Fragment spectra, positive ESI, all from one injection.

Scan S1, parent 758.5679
97.0770 0.087 | 101.0718 0.118 | 124.0882 0.062 |
124.9969 0.053 | 164.0106 0.056 (C4H7NO4P+) | 167.0116 0.047 |
174.1536 0.058 | 184.0723 1.000 | 185.0756 0.148 |
186.0764 0.051 | 226.9456 0.044 | 239.1683 0.056 |
262.9741 0.050 | 319.0481 0.048 | 323.3088 0.049 |
364.0339 0.059 | 438.9749 0.060 | 476.3301 0.047 |
591.4963 0.047 (C37H67O5+) | 617.5067 0.063 | 618.5153 0.076 (C35H73NO5P+) |
621.4951 0.045 (C38H70O4P+) | 623.9803 0.045 | 643.5363 0.091 |
688.6396 0.068 | 738.4847 0.046 | 756.6785 0.091 |
758.5740 0.076 (precursor)
Best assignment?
[M+H]+ of PC 34:2, C42H80NO8P (rule-based lipid annotation). Only the total of carbons and double bonds is known. Elutes at 783 s.

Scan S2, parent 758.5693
106.0759 0.062 | 124.9979 0.062 | 127.0127 0.069 |
147.1114 0.080 | 166.8216 0.078 | 167.9764 0.064 |
181.0811 0.072 | 184.0732 1.000 | 185.0758 0.105 |
189.1157 0.090 | 196.8670 0.055 | 206.8901 0.077 |
226.0391 0.060 | 355.0818 0.094 | 359.0378 0.063 |
460.3831 0.057 | 541.1161 0.058 | 575.4843 0.056 |
588.5881 0.058 | 599.5115 0.056 (C36H72O4P+) | 617.5764 0.077 |
629.3347 0.062 | 633.5056 0.062 | 634.1763 0.056 |
689.6308 0.079 | 690.5834 0.063 | 755.6591 0.066 |
758.5698 0.102 (precursor)
Which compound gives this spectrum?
phosphatidylcholine; PC 34:2; C42H80NO8P; [M+H]+. Elutes at 720 s.

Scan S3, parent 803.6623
83.0240 0.120 | 104.1093 0.093 | 109.0943 0.078 |
124.9976 0.070 (C4HN2O3+) | 168.0380 0.082 | 176.2003 0.128 |
184.0731 1.000 | 184.1033 0.125 | 185.0751 0.163 |
234.9657 0.088 | 242.2831 0.087 (C16H36N+) | 246.1319 0.071 |
264.2712 0.087 | 323.3120 0.085 | 327.1910 0.082 |
356.9831 0.102 | 381.9843 0.070 | 384.8257 0.105 |
390.2377 0.070 (C19H37NO5P+) | 433.2787 0.090 | 445.2187 0.093 |
452.9529 0.100 | 460.1139 0.088 | 597.3225 0.085 |
659.5840 0.100 | 661.6644 0.117 | 662.5981 0.108 |
803.6594 0.082 (precursor)
What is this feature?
The ion is C45H92N2O7P+. Estimated probability 0.92. Elutes at 429 s.

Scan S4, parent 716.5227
91.0542 0.072 (C7H7+) | 95.0832 0.064 | 97.1039 0.074 |
99.1142 0.092 | 104.1074 0.066 (C5H14NO+) | 184.0731 0.377 |
193.1629 0.069 | 206.8873 0.071 | 224.0174 0.068 |
246.2397 0.071 (C14H32NO2+) | 247.2438 0.080 | 254.8226 0.073 |
263.2339 0.114 (C18H31O+) | 282.2760 0.070 (C18H36NO+) | 313.2741 0.079 (C19H37O3+) |
337.2844 0.098 (C18H42O3P+) | 399.4177 0.069 (C26H55O2+) | 455.3089 0.074 (C22H48O7P+) |
549.4810 0.066 | 575.5065 1.000 (C37H67O4+) | 575.5774 0.097 |
576.5085 0.388 | 577.5183 0.283 (C37H69O4+) | 577.5914 0.071 |
578.5220 0.079 | 579.5426 0.090 | 589.6091 0.066 |
714.3920 0.066
Annotation?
The ion is C39H75NO8P+. Likely class: Glycerophospholipids. Estimated probability 0.99. Elutes at 793 s.

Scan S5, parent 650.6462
148.1138 0.107 | 161.1302 0.109 | 176.0635 0.105 |
190.0191 0.177 | 211.2015 0.113 | 252.2672 0.170 (C17H34N+) |
264.2686 1.000 (C18H34N+) | 264.3106 0.113 | 265.2701 0.489 |
266.2727 0.156 | 269.0990 0.123 | 282.2813 0.386 |
283.3182 0.109 | 338.9821 0.109 | 339.3079 0.117 |
364.3150 0.103 | 368.3823 0.201 | 437.3691 0.107 |
520.5789 0.117 (C36H74N+) | 548.5452 0.123 | 549.5746 0.099 |
587.4395 0.111 | 591.5059 0.101 | 615.6326 0.109 |
632.6417 0.099 | 632.8411 0.117 | 648.5394 0.105 |
648.6122 0.129
Annotation?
[M+H]+ of Cer 18:1;O2/24:0, C42H83NO3 (rule-based lipid annotation). Double-bond positions are not determined. Elutes at 771 s.

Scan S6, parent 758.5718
80.9443 0.060 | 98.9856 0.062 | 107.1020 0.054 |
125.1000 0.076 | 147.0125 0.049 | 158.9622 0.049 |
184.0728 1.000 | 185.0793 0.047 (C9H13O4+) | 216.9214 0.055 |
218.9138 0.095 | 301.2102 0.063 | 316.0405 0.048 |
331.7339 0.055 | 436.0267 0.052 | 438.5166 0.073 |
462.9756 0.073 | 504.2418 0.049 | 517.5682 0.068 (C37H73+) |
561.4976 0.084 | 573.4830 0.062 (C37H65O4+) | 617.5564 0.054 |
646.5099 0.049 (C36H73NO6P+) | 686.6343 0.068 | 687.5566 0.060 |
688.6099 0.048 | 727.5430 0.058 | 728.3636 0.054 |
756.5560 0.145
What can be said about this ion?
The ion is C42H81NO8P+. Likely class: Glycerophospholipids. Estimated probability 0.91. Elutes at 750 s.

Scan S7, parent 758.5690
133.0876 0.063 | 135.0025 0.067 | 138.9294 0.050 |
146.9811 0.053 | 150.1649 0.064 | 159.1326 0.045 |
162.9949 0.051 | 173.9410 0.073 | 180.1379 0.060 (C11H18NO+) |
183.1116 0.048 | 184.0732 1.000 | 185.0821 0.107 |
210.1047 0.052 | 223.0720 0.050 (C8H16O5P+) | 227.1288 0.111 (C12H19O4+) |
296.9918 0.053 | 305.1559 0.050 | 349.2695 0.047 (C22H37O3+) |
493.5942 0.057 | 495.4022 0.052 (C30H55O5+) | 613.4973 0.050 |
618.3022 0.055 | 622.4811 0.051 | 635.6332 0.048 |
691.0426 0.048 | 754.5441 0.046 | 754.6315 0.050 |
758.5718 0.113 (precursor)
Annotation?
[M+H]+ of PC 34:2, C42H80NO8P. Estimated probability 0.98. Elutes at 719 s.

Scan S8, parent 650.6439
102.0509 0.074 | 120.9857 0.061 | 129.0552 0.087 (C6H9O3+) |
145.9348 0.058 | 181.1910 0.061 | 213.1095 0.068 |
226.9456 0.077 | 252.2703 0.169 | 253.2757 0.066 |
256.9042 0.083 | 264.2697 1.000 (C18H34N+) | 265.2705 0.094 |
266.2921 0.077 | 282.2811 0.127 | 313.0548 0.061 |
323.1840 0.075 | 341.2990 0.069 | 348.3441 0.065 |
425.1993 0.061 | 449.3522 0.071 | 497.5379 0.070 |
537.3083 0.070 | 538.6177 0.074 | 575.6088 0.070 (C40H79O+ (loss of C2H5NO2)) |
591.5176 0.066 | 647.4614 0.078 | 647.6409 0.062 |
648.6417 0.122
Which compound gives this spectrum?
[M+H]+ of Cer 18:1;O2/24:0, C42H83NO3 (rule-based lipid annotation). Elutes at 769 s.

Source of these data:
Organism listed for the study: Homo sapiens
MS platform: maXis
Preparation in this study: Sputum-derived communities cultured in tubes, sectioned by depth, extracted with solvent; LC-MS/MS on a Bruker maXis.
Sample metadata: material: sputum culture section
Study: 3D WinCF Tubes
MassIVE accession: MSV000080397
